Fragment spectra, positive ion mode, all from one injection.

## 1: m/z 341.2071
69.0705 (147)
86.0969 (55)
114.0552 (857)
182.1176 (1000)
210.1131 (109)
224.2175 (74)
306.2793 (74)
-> Likely formula C17H28N2O5 ([M+H]+, ion C17H29N2O5+). Confidence 0.89. It comes off at 4.2 min.
Peak assignments: 69.0705 = C5H9+ | 86.0969 = C5H12N+ | 114.0552 = C5H8NO2+ | 182.1176 = C10H16NO2+ | 210.1131 = C11H16NO3+

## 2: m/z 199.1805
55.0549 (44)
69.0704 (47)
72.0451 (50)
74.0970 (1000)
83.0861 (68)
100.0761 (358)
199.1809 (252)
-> Likely formula C11H22N2O ([M+H]+, ion C11H23N2O+). Confidence 0.96. It comes off at 4.3 min.
Peak assignments: 55.0549 = C4H7+ | 69.0704 = C5H9+ | 72.0451 = C3H6NO+ | 74.0970 = C4H12N+ | 83.0861 = C6H11+ | 100.0761 = C5H10NO+ (C6H13N lost) | 199.1809 = precursor
Candidates for C11H22N2O [M+H]+, with the chance of each: 3-cyclohexyl-1,1-diethylurea, CCN(CC)C(=O)NC1CCCCC1 0.20 | something else 0.80

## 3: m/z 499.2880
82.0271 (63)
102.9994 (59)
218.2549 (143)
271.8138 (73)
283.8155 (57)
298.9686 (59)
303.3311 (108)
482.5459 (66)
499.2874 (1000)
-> Unknown. It comes off at 4.4 min.

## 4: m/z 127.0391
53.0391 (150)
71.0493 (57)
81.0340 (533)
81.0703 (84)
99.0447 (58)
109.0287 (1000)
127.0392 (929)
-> Ion formula C6H7O3+; adduct and structure open. Confidence 1.00. It comes off at 4.2 min.
Peak assignments: 53.0391 = C4H5+ (C2H2O3 lost) | 71.0493 = C4H7O+ (C2O2 lost) | 81.0340 = C5H5O+ (CH2O2 lost) | 99.0447 = C5H7O2+ (CO lost) | 109.0287 = C6H5O2+ (H2O lost) | 127.0392 = precursor

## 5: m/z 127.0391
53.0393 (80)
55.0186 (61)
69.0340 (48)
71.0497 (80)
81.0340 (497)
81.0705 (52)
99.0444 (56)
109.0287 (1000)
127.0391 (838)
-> Ion formula C6H7O3+; adduct and structure open. Confidence 1.00. It comes off at 4.2 min.
Peak assignments: 53.0393 = C4H5+ (C2H2O3 lost) | 55.0186 = C3H3O+ (C3H4O2 lost) | 69.0340 = C4H5O+ (C2H2O2 lost) | 71.0497 = C4H7O+ (C2O2 lost) | 81.0340 = C5H5O+ (CH2O2 lost) | 99.0444 = C5H7O2+ (CO lost) | 109.0287 = C6H5O2+ (H2O lost) | 127.0391 = precursor

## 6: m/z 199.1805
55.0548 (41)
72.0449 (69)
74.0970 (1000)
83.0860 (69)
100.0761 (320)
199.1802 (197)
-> Likely formula C11H22N2O ([M+H]+, ion C11H23N2O+). Confidence 0.96. It comes off at 4.2 min.
Peak assignments: 55.0548 = C4H7+ | 72.0449 = C3H6NO+ | 74.0970 = C4H12N+ | 83.0860 = C6H11+ | 100.0761 = C5H10NO+ (C6H13N lost) | 199.1802 = precursor
Candidates for C11H22N2O [M+H]+, with the chance of each: 3-cyclohexyl-1,1-diethylurea, CCN(CC)C(=O)NC1CCCCC1 0.20 | something else 0.80

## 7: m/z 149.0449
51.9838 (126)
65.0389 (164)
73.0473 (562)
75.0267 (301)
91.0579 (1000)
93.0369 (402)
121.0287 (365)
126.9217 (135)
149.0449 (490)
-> Not annotated. It comes off at 4.3 min.

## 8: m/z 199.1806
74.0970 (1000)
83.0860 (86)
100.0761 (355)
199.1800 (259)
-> Likely formula C11H22N2O ([M+H]+, ion C11H23N2O+). Confidence 0.96. It comes off at 4.1 min.
Peak assignments: 74.0970 = C4H12N+ | 83.0860 = C6H11+ | 100.0761 = C5H10NO+ (C6H13N lost) | 199.1800 = precursor
Candidates for C11H22N2O [M+H]+, with the chance of each: 3-cyclohexyl-1,1-diethylurea, CCN(CC)C(=O)NC1CCCCC1 0.20 | something else 0.80

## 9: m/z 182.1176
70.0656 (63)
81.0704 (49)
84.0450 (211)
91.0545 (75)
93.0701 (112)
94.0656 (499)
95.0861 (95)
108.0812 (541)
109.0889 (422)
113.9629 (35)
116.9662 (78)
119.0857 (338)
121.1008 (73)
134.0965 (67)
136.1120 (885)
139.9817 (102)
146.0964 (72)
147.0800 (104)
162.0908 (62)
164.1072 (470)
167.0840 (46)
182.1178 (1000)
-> Ion formula C10H16NO2+; adduct and structure open. Confidence 1.00. It comes off at 4.5 min.
Peak assignments: 70.0656 = C4H8N+ | 81.0704 = C6H9+ | 84.0450 = C4H6NO+ (C6H10O lost) | 91.0545 = C7H7+ (C3H9NO2 lost) | 93.0701 = C7H9+ (C3H7NO2 lost) | 94.0656 = C6H8N+ (C4H8O2 lost) | 95.0861 = C7H11+ (C3H5NO2 lost) | 108.0812 = C7H10N+ (C3H6O2 lost) | 119.0857 = C9H11+ (CH5NO2 lost) | 121.1008 = C9H13+ (CH3NO2 lost) | 134.0965 = C9H12N+ (CH4O2 lost) | 136.1120 = C9H14N+ (CH2O2 lost) | 146.0964 = C10H12N+ (2 H2O lost) | 147.0800 = C10H11O+ (H2O + NH3 lost) | 164.1072 = C10H14NO+ (H2O lost) | 182.1178 = precursor

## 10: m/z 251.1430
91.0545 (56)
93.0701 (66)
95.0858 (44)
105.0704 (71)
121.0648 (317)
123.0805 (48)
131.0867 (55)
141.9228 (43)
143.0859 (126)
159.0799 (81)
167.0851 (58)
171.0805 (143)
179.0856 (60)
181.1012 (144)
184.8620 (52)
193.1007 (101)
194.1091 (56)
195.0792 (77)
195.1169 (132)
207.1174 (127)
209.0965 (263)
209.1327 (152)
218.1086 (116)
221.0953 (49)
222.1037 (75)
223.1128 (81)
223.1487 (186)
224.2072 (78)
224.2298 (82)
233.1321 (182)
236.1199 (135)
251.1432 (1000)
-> Ion formula C18H19O+; adduct and structure open. Confidence 0.99. It comes off at 4.4 min.
Peak assignments: 91.0545 = C7H7+ | 93.0701 = C7H9+ | 95.0858 = C7H11+ | 105.0704 = C8H9+ | 121.0648 = C8H9O+ | 123.0805 = C8H11O+ | 131.0867 = C10H11+ | 143.0859 = C11H11+ | 159.0799 = C11H11O+ (C7H8 lost) | 167.0851 = C13H11+ (C5H8O lost) | 171.0805 = C12H11O+ (C6H8 lost) | 179.0856 = C14H11+ (C4H8O lost) | 181.1012 = C14H13+ (C4H6O lost) | 193.1007 = C15H13+ (C3H6O lost) | 194.1091 = C15H14+• | 195.1169 = C15H15+ (C3H4O lost) | 207.1174 = C16H15+ (C2H4O lost) | 209.0965 = C15H13O+ (C3H6 lost) | 209.1327 = C16H17+ (C2H2O lost) | 218.1086 = C17H14+• | 222.1037 = C16H14O+• | 223.1128 = C16H15O+ (C2H4 lost) | 223.1487 = C17H19+ (CO lost) | 233.1321 = C18H17+ (H2O lost) | 236.1199 = C17H16O+• | 251.1432 = precursor

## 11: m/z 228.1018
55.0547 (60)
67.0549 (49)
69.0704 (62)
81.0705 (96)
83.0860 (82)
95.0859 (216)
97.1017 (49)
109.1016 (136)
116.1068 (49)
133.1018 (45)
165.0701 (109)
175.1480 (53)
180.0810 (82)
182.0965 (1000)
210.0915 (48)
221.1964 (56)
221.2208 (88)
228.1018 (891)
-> Ion formula C14H14NO2+; adduct and structure open. Confidence 1.00. It comes off at 4.3 min.
Peak assignments: 55.0547 = C4H7+ | 67.0549 = C5H7+ | 69.0704 = C5H9+ | 81.0705 = C6H9+ | 165.0701 = C13H9+ (CH5NO2 lost) | 180.0810 = C13H10N+ (CH4O2 lost) | 182.0965 = C13H12N+ (CH2O2 lost) | 210.0915 = C14H12NO+ (H2O lost) | 228.1018 = precursor

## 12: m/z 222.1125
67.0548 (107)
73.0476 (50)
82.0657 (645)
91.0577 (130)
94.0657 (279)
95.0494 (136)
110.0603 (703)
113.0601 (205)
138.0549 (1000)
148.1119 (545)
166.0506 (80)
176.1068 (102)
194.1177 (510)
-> Likely formula C12H15NO3 ([M+H]+, ion C12H16NO3+). Confidence 0.80. It comes off at 4.1 min.
Peak assignments: 67.0548 = C5H7+ | 82.0657 = C5H8N+ | 94.0657 = C6H8N+ | 95.0494 = C6H7O+ | 110.0603 = C6H8NO+ | 113.0601 = C6H9O2+ | 138.0549 = C7H8NO2+ (C5H8O lost) | 148.1119 = C10H14N+ (C2H2O3 lost) | 166.0506 = C8H8NO3+ (C4H8 lost) | 176.1068 = C11H14NO+ (CH2O2 lost) | 194.1177 = C11H16NO2+ (CO lost)
Candidates for C12H15NO3 [M+H]+, with the chance of each: CCC(C)C1C(=O)OCc2ccc(C=O)n21 0.24 | Cc1ccc(C=O)n1C1C(=O)OC(C)C1C (in silico) 0.03 | something else 0.73

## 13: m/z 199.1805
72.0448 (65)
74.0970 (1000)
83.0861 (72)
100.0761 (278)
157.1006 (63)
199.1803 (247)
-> Likely formula C11H22N2O ([M+H]+, ion C11H23N2O+). Confidence 0.96. It comes off at 4.4 min.
Peak assignments: 72.0448 = C3H6NO+ | 74.0970 = C4H12N+ | 83.0861 = C6H11+ | 100.0761 = C5H10NO+ (C6H13N lost) | 199.1803 = precursor
Candidates for C11H22N2O [M+H]+, with the chance of each: 3-cyclohexyl-1,1-diethylurea, CCN(CC)C(=O)NC1CCCCC1 0.20 | something else 0.80

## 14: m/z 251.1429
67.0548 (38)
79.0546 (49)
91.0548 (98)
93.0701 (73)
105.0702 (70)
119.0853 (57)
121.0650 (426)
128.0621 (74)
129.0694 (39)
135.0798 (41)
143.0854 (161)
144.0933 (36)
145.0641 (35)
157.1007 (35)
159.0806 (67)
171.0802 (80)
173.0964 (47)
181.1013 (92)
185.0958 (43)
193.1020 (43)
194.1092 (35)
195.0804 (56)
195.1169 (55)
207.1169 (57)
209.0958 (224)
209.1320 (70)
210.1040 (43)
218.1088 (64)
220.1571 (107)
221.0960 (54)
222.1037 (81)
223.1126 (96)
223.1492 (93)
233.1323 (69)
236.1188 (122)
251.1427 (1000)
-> Ion formula C18H19O+; adduct and structure open. Confidence 0.99. It comes off at 4.5 min.
Peak assignments: 67.0548 = C5H7+ | 79.0546 = C6H7+ | 91.0548 = C7H7+ | 93.0701 = C7H9+ | 105.0702 = C8H9+ | 119.0853 = C9H11+ | 121.0650 = C8H9O+ | 128.0621 = C10H8+• | 129.0694 = C10H9+ | 135.0798 = C9H11O+ | 143.0854 = C11H11+ | 157.1007 = C12H13+ (C6H6O lost) | 159.0806 = C11H11O+ (C7H8 lost) | 171.0802 = C12H11O+ (C6H8 lost) | 173.0964 = C12H13O+ (C6H6 lost) | 181.1013 = C14H13+ (C4H6O lost) | 185.0958 = C13H13O+ (C5H6 lost) | 193.1020 = C15H13+ (C3H6O lost) | 195.0804 = C14H11O+ (C4H8 lost) | 195.1169 = C15H15+ (C3H4O lost) | 207.1169 = C16H15+ (C2H4O lost) | 209.0958 = C15H13O+ (C3H6 lost) | 209.1320 = C16H17+ (C2H2O lost) | 210.1040 = C15H14O+• | 218.1088 = C17H14+• | 221.0960 = C16H13O+ (C2H6 lost) | 222.1037 = C16H14O+• | 223.1126 = C16H15O+ (C2H4 lost) | 223.1492 = C17H19+ (CO lost) | 233.1323 = C18H17+ (H2O lost) | 251.1427 = precursor

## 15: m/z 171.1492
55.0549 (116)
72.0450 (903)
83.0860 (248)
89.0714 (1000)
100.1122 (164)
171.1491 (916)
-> Likely formula C9H18N2O ([M+H]+, ion C9H19N2O+). Confidence 0.90. It comes off at 4.2 min.
Peak assignments: 55.0549 = C4H7+ | 72.0450 = C3H6NO+ (C6H13N lost) | 83.0860 = C6H11+ (C3H8N2O lost) | 89.0714 = C3H9N2O+ (C6H10 lost) | 100.1122 = C6H14N+ (C3H5NO lost) | 171.1491 = precursor
Candidates for C9H18N2O [M+H]+, with the chance of each: 3-Cyclohexyl-1,1-dimethylurea, CN(C)C(=O)NC1CCCCC1 0.28 | something else 0.72

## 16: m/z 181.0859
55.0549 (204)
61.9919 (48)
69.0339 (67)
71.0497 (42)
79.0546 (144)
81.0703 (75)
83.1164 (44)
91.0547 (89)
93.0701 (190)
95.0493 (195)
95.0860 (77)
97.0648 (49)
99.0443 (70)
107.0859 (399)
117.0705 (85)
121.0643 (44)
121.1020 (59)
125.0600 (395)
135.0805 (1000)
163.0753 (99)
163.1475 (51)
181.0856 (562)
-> Ion formula C10H13O3+; adduct and structure open. Confidence 1.00. It comes off at 4.3 min.
Peak assignments: 55.0549 = C4H7+ | 69.0339 = C4H5O+ | 71.0497 = C4H7O+ | 79.0546 = C6H7+ | 81.0703 = C6H9+ | 91.0547 = C7H7+ (C3H6O3 lost) | 93.0701 = C7H9+ (C3H4O3 lost) | 95.0493 = C6H7O+ (C4H6O2 lost) | 95.0860 = C7H11+ (C3H2O3 lost) | 97.0648 = C6H9O+ (C4H4O2 lost) | 99.0443 = C5H7O2+ (C5H6O lost) | 107.0859 = C8H11+ (C2H2O3 lost) | 117.0705 = C9H9+ (CH2O2 + H2O lost) | 121.0643 = C8H9O+ (C2H4O2 lost) | 125.0600 = C7H9O2+ (C3H4O lost) | 135.0805 = C9H11O+ (CH2O2 lost) | 163.0753 = C10H11O2+ (H2O lost) | 181.0856 = precursor

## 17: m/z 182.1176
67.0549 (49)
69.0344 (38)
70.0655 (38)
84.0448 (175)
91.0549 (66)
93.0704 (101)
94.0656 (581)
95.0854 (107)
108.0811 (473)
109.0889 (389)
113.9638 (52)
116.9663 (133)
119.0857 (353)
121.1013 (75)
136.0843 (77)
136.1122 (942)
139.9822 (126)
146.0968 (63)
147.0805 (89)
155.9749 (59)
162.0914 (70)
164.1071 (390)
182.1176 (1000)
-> Ion formula C10H16NO2+; adduct and structure open. Confidence 1.00. It comes off at 4.4 min.
Peak assignments: 67.0549 = C5H7+ | 69.0344 = C4H5O+ | 70.0655 = C4H8N+ | 84.0448 = C4H6NO+ (C6H10O lost) | 91.0549 = C7H7+ (C3H9NO2 lost) | 93.0704 = C7H9+ (C3H7NO2 lost) | 94.0656 = C6H8N+ (C4H8O2 lost) | 95.0854 = C7H11+ (C3H5NO2 lost) | 108.0811 = C7H10N+ (C3H6O2 lost) | 119.0857 = C9H11+ (CH5NO2 lost) | 121.1013 = C9H13+ (CH3NO2 lost) | 136.1122 = C9H14N+ (CH2O2 lost) | 146.0968 = C10H12N+ (2 H2O lost) | 147.0805 = C10H11O+ (H2O + NH3 lost) | 164.1071 = C10H14NO+ (H2O lost) | 182.1176 = precursor

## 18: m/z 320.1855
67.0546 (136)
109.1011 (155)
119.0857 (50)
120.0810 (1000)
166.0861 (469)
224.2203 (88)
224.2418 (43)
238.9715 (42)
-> Ion formula C18H26NO4+; adduct and structure open. Likely class: Carboxylic acids and derivatives. Confidence 1.00. It comes off at 4.6 min.
Peak assignments: 67.0546 = C5H7+ | 109.1011 = C8H13+ | 119.0857 = C9H11+ | 120.0810 = C8H10N+ | 166.0861 = C9H12NO2+

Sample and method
Listed for the study as a whole: Botrytis cinerea, Bacillus subtilis
Mass spectrometer: Q Exactive HF
Preparation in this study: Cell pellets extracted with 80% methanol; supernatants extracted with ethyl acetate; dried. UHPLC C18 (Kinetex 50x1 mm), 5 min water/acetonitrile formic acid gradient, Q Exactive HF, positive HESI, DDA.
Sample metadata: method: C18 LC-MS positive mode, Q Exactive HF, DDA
Title: Botrytis-Bacillus - Interaction
Repository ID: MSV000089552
